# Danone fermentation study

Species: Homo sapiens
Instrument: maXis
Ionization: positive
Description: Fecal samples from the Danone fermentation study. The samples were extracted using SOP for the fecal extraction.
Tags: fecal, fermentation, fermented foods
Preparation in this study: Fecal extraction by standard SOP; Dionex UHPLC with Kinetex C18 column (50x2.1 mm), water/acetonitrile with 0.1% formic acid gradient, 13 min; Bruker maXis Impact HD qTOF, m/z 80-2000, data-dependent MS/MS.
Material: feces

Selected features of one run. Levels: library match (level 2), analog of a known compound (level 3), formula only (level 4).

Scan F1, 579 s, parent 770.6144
87.0432 : 8 "C4H7O2+" | 117.0925 : 6 | 175.1355 : 4 | 233.1740 : 3 | 233.2257 : 4 "C17H29+" | 234.2300 : 3 | 245.2339 : 3 | 250.2538 : 10 "C17H32N+" | 262.2530 : 100 "C18H32N+" | 263.2579 : 19 | 264.2638 : 4 | 280.2665 : 9 | 328.3227 : 5 "C20H42NO2+" | 485.2874 : 5 | 560.5367 : 5 | 572.5409 : 17 "C38H70NO2+" | 573.5447 : 8 | 575.5657 : 3 | 590.5529 : 34 "C38H72NO3+" | 591.5457 : 11 | 592.5654 : 4 | 608.5586 : 4 | 752.6041 : 52 "C44H82NO8+" | 753.5386 : 3 | 753.6049 : 28 | 767.5615 : 5 | 767.5989 : 7 | 768.6111 : 4
ID: Lipid HexCer 38:2;O3 (C44H83NO9, [M+H]+); chains and positions are not fixed.

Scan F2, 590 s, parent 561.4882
81.0692 : 12 "C6H9+" | 95.0864 : 15 "C7H11+" | 97.0982 : 4 | 109.1021 : 9 "C8H13+" | 123.1151 : 13 | 133.1008 : 7 "C10H13+" | 137.1327 : 6 "C10H17+" | 149.1321 : 5 "C11H17+" | 163.1487 : 7 "C12H19+" | 165.1272 : 5 "C11H17O+" | 179.1358 : 4 | 187.1419 : 5 | 195.1385 : 4 | 223.1718 : 10 | 243.2130 : 8 | 247.2435 : 4 | 261.2191 : 6 | 265.2509 : 11 | 279.2318 : 100 "C18H31O2+" | 280.2368 : 12 | 281.2414 : 4 | 283.2628 : 5 "C18H35O2+" | 284.2733 : 4 | 515.3229 : 7 | 543.4794 : 4 "C36H63O3+" | 559.3817 : 21 | 559.5190 : 27 | 561.4938 : 4 "C36H65O4+ (precursor)"
ID: Ion formula C36H65O4+; adduct and structure open. Likely class: Fatty Acyls.

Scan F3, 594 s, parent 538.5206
95.0857 : 2 | 107.0864 : 2 | 252.2692 : 12 "C17H34N+" | 253.2651 : 3 | 256.2588 : 2 | 262.1714 : 2 | 264.2686 : 96 "C18H34N+" | 265.2726 : 28 | 266.2739 : 5 | 269.2327 : 2 | 281.3001 : 2 | 282.2796 : 30 "C18H36NO+" | 283.2849 : 5 | 284.2771 : 2 | 293.2196 : 2 | 444.3810 : 2 | 491.4862 : 3 | 502.4964 : 10 "C34H64NO+" | 503.5080 : 4 | 520.3691 : 2 | 520.4120 : 2 | 520.5090 : 100 "C34H66NO2+" | 521.5135 : 39 | 522.5128 : 4 | 535.4022 : 3 | 535.4717 : 2 | 536.3275 : 2 | 536.4509 : 4
ID: Lipid: Cer 18:1;O2/16:0 (C34H67NO3, [M+H]+).

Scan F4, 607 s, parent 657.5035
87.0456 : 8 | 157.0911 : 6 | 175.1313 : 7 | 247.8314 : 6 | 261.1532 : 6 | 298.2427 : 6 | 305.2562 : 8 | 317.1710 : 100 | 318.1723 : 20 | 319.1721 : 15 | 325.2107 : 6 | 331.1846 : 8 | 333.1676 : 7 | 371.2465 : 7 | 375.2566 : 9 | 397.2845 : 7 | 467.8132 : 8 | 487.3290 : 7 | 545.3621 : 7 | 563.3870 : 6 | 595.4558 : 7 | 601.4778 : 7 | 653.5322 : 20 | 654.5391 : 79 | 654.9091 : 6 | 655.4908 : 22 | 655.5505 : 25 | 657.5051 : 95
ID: Not annotated.

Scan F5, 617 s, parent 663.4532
101.0715 : 2 | 147.1162 : 4 | 229.1097 : 3 | 251.0467 : 13 | 271.1217 : 2 | 307.1056 : 5 | 327.0783 : 29 "C18H16O4P+" | 328.0818 : 5 | 363.1819 : 2 | 383.1392 : 28 "C22H24O4P+" | 384.1465 : 10 | 409.0770 : 2 | 439.2033 : 48 "C26H32O4P+" | 440.2062 : 12 | 441.2136 : 2 | 495.2658 : 69 "C30H40O4P+" | 496.2737 : 24 "C30H41O4P+•" | 497.2710 : 4 | 551.2537 : 2 | 551.3290 : 49 "C34H48O4P+" | 552.3351 : 16 | 553.3340 : 2 | 554.3274 : 2 | 607.3947 : 34 | 608.3981 : 21 "C38H57O4P+•" | 661.3867 : 2 | 661.5401 : 5 | 663.4537 : 100 "C42H64O4P+ (precursor)"
ID: Neutral formula C42H63O4P ([M+H]+); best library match Tris(2,4-di-tert-butylphenyl)phosphate, SMILES CC(C)(C)c1cc(C(C)(C)C)ccc1OP(=O)(Oc1ccc(C(C)(C)C)cc1C(C)(C)C)Oc1ccc(C(C)(C)C)cc1C(C)(C)C. Class: Organic phosphoric acids and derivatives.

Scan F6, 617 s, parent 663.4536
200.1223 : 2 | 251.0456 : 7 | 271.8449 : 2 | 307.1068 : 5 | 327.0781 : 24 "C18H16O4P+" | 328.0846 : 3 | 363.1788 : 3 | 383.1396 : 34 "C22H24O4P+" | 384.1421 : 6 | 385.1499 : 4 | 439.2033 : 48 "C26H32O4P+" | 439.2638 : 2 | 440.2071 : 14 | 495.1698 : 2 | 495.2132 : 4 | 495.2653 : 84 "C30H40O4P+" | 495.4827 : 2 | 496.2712 : 23 | 497.2774 : 7 | 551.3274 : 57 "C34H48O4P+" | 552.3319 : 19 | 607.3890 : 31 "C38H56O4P+" | 607.4575 : 3 | 608.3970 : 16 "C38H57O4P+•" | 660.5281 : 2 | 661.4155 : 3 | 661.5359 : 14 | 663.4543 : 100 "C42H64O4P+ (precursor)"
ID: Level 2: Tris(2,4-di-tert-butylphenyl)phosphate | C42H63O4P | [M+H]+ | CC(C)(C)c1ccc(OP(=O)(Oc2ccc(C(C)(C)C)cc2C(C)(C)C)Oc2ccc(C(C)(C)C)cc2C(C)(C)C)c(C(C)(C)C)c1. Class: Organic acids and derivatives / Organic phosphoric acids and derivatives.

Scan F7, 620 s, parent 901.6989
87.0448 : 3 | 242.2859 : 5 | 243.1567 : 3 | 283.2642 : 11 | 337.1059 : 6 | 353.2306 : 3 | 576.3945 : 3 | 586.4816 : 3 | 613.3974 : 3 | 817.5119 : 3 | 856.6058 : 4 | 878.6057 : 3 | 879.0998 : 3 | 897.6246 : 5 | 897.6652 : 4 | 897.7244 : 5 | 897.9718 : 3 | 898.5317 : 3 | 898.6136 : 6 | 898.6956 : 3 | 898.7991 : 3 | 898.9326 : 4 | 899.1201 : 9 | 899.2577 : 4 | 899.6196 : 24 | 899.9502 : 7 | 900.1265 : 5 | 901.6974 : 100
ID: Unassigned.

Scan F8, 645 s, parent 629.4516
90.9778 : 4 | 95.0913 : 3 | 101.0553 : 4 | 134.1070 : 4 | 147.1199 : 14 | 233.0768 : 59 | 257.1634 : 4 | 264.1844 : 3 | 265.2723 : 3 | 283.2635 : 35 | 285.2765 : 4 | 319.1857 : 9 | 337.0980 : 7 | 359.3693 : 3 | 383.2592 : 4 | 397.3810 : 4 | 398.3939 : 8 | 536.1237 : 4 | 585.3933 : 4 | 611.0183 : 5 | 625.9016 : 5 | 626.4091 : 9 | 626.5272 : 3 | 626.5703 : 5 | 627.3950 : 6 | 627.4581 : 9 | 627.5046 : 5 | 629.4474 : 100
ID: Not annotated.

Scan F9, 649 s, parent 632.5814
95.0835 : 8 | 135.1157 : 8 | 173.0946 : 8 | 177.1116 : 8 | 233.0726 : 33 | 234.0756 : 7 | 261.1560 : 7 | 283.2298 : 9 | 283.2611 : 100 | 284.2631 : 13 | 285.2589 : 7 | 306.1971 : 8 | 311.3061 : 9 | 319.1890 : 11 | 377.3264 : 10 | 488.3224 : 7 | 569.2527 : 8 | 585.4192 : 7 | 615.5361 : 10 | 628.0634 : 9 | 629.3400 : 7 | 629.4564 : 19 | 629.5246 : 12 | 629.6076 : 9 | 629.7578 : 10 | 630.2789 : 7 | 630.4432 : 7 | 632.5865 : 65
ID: No confident match or formula.

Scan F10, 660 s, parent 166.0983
84.0444 : 5 "C4H6NO+" | 107.0533 : 3 | 116.9717 : 2 | 123.0896 : 3 | 124.0300 : 2 | 124.0573 : 2 | 124.0876 : 98 "C6H10N3+" | 125.0706 : 9 "C6H9N2O+" | 125.0930 : 2 | 138.1270 : 2 | 166.0990 : 100 "C8H12N3O+ (precursor)"
ID: Likely formula C8H11N3O ([M+H]+, ion C8H12N3O+). Likely class: Organonitrogen compounds.
Ranked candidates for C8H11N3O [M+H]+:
- N-(4,6-dimethylpyrimidin-2-yl)acetamide, CC(=O)Nc1nc(C)cc(C)n1 (0.05)
- N-(2,5-dimethylpyrimidin-4-yl)acetamide, CC(=O)Nc1nc(C)ncc1C (in silico) (0.05)
- something else (0.90)

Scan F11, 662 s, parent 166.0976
83.0640 : 4 | 84.0447 : 2 | 107.0927 : 3 | 123.0813 : 2 | 124.0871 : 99 "C6H10N3+" | 125.0705 : 10 "C6H9N2O+" | 166.0976 : 100 "C8H12N3O+ (precursor)"
ID: Likely formula C8H11N3O ([M+H]+, ion C8H12N3O+). Likely class: Organonitrogen compounds.
Ranked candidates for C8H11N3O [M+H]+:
- N-(4,6-dimethylpyrimidin-2-yl)acetamide, CC(=O)Nc1nc(C)cc(C)n1 (0.05)
- N-(2,5-dimethylpyrimidin-4-yl)acetamide, CC(=O)Nc1nc(C)ncc1C (in silico) (0.05)
- something else (0.90)
